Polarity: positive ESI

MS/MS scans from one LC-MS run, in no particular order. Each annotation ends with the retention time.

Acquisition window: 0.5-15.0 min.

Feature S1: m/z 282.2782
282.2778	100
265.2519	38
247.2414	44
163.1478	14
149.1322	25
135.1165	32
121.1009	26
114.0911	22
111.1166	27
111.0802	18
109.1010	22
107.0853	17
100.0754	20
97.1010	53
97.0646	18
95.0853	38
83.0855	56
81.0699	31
C18H35NO, seen as [M+H]+: FA 18:1 amide. RT = 11.19 min.
Annotated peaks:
- 81.0699 C6H9+
- 83.0855 C6H11+
- 95.0853 C7H11+
- 97.0646 C6H9O+
- 97.1010 C7H13+
- 100.0754 C5H10NO+
- 107.0853 C8H11+
- 109.1010 C8H13+
- 111.0802 C7H11O+
- 111.1166 C8H15+
- 114.0911 C6H12NO+
- 121.1009 C9H13+
- 135.1165 C10H15+
- 149.1322 C11H17+
- 247.2414 C18H31+ (H2O + NH3 lost)
- 265.2519 C18H33O+ (NH3 lost)
- 282.2778 C18H36NO+ precursor

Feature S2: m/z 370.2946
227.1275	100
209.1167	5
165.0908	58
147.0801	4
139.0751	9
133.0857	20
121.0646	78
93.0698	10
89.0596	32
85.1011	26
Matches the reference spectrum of MG 18:3: C21H36O4, ion [M+NH4]+. The chain is known only by its carbons and double bonds. RT = 10.70 min.
Annotated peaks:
- 85.1011 C6H13+
- 93.0698 C7H9+
- 121.0646 C8H9O+
- 139.0751 C8H11O2+
- 147.0801 C10H11O+
- 165.0908 C10H13O2+
- 227.1275 C12H19O4+

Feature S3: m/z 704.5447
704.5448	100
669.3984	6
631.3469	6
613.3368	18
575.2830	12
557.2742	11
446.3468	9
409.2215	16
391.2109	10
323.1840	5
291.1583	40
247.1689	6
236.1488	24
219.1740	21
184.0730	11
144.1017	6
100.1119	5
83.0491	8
Level 3: DGTS 32:4 | C42H73NO7 | [M+H]+. Sum composition; the individual chains are not resolved. RT = 10.80 min.
Annotated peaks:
- 83.0491 C5H7O+
- 100.1119 C6H14N+
- 144.1017 C7H14NO2+
- 219.1740 C15H23O+
- 236.1488 C10H22NO5+
- 247.1689 C16H23O2+
- 291.1583 C17H23O4+
- 323.1840 C18H27O5+
- 391.2109 C22H31O6+
- 409.2215 C22H33O7+
- 446.3468 C24H48NO6+
- 704.5448 C42H74NO7+ precursor

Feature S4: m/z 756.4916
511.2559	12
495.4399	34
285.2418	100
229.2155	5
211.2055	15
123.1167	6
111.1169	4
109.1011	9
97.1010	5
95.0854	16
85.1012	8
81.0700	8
SQDG 14:0_14:0, C37H70O12S, [M+NH4]+; sulfoquinovosyldiacylglycerol by its class-specific fragments. RT = 13.06 min.
Annotated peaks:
- 81.0700 C6H9+
- 85.1012 C6H13+
- 95.0854 C7H11+
- 97.1010 C7H13+
- 109.1011 C8H13+
- 111.1169 C8H15+
- 123.1167 C9H15+
- 211.2055 C14H27O+
- 229.2155 C14H29O2+
- 285.2418 C17H33O3+
- 495.4399 C31H59O4+
- 511.2559 C23H43O10S+

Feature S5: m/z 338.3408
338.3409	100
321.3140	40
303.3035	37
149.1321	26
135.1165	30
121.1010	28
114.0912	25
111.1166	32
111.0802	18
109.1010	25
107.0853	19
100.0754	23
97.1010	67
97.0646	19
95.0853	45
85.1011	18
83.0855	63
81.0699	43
Lipid FA 22:1 amide (C22H43NO, [M+H]+), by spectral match. The chain is known only by its carbons and double bonds. RT = 12.37 min.
Annotated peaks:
- 81.0699 C6H9+
- 83.0855 C6H11+
- 85.1011 C6H13+
- 95.0853 C7H11+
- 97.0646 C6H9O+
- 97.1010 C7H13+
- 100.0754 C5H10NO+
- 107.0853 C8H11+
- 109.1010 C8H13+
- 111.0802 C7H11O+
- 111.1166 C8H15+
- 114.0912 C6H12NO+
- 121.1010 C9H13+
- 135.1165 C10H15+
- 149.1321 C11H17+
- 303.3035 C22H39+ (H2O + NH3 lost)
- 321.3140 C22H41O+ (NH3 lost)
- 338.3409 C22H44NO+ precursor
